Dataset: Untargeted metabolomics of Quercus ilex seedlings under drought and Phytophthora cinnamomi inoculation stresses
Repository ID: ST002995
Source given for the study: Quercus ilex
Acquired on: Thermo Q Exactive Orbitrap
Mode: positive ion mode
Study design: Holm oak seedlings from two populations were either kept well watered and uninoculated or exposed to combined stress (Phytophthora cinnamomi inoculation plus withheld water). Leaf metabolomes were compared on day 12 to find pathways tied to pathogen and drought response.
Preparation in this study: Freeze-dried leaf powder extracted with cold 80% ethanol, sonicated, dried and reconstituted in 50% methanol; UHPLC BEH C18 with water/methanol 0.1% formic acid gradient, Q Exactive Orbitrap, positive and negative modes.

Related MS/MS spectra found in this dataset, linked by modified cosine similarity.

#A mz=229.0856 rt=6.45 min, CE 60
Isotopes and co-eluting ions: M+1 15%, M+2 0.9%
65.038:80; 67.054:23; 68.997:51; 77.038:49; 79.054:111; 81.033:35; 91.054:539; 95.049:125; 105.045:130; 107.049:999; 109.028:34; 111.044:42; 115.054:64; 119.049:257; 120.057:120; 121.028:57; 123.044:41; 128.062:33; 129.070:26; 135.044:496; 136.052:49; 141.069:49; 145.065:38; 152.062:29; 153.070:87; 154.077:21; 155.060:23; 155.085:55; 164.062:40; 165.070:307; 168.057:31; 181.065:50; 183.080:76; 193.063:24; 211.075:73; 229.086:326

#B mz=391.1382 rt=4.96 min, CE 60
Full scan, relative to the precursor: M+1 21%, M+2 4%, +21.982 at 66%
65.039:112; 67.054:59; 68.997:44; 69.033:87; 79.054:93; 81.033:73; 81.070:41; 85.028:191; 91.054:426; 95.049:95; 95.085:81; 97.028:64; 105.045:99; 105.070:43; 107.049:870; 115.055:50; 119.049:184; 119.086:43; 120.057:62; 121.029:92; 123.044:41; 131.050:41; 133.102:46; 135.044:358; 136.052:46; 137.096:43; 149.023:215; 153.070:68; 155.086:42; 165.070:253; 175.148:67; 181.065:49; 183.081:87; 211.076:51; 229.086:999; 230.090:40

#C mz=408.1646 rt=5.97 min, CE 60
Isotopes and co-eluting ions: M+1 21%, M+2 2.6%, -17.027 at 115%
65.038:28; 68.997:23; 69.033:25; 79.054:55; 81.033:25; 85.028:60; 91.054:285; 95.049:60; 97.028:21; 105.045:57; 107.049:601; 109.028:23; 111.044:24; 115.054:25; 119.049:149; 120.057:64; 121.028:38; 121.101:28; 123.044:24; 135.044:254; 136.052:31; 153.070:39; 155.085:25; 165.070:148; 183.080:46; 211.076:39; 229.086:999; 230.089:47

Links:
B to C: +17.026, +H3N
A to B: +162.053, +C6H10O5

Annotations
B: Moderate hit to Piceid, OCC1OC(Oc2cc(O)cc(C=Cc3ccc(O)cc3)c2)C(O)C(O)C1O; C20H22O8 as [M+H]+. The formula is firmer than the structure. Alternative with the same formula: E-Resveratroloside (OCC1OC(Oc2ccc(C=Cc3cc(O)cc(O)c3)cc2)C(O)C(O)C1O). Belongs to Phenylpropanoids and polyketides > Stilbenes.
C: Level 2: Piceid | C20H22O8 | [M+NH4]+ | OCC1OC(Oc2cc(O)cc(C=Cc3ccc(O)cc3)c2)C(O)C(O)C1O Regioisomers cannot be ruled out by MS2. (Stilbenes)
A: Likely formula C14H12O3 ([M+H]+, ion C14H13O3+). Likely class: Stilbenes.
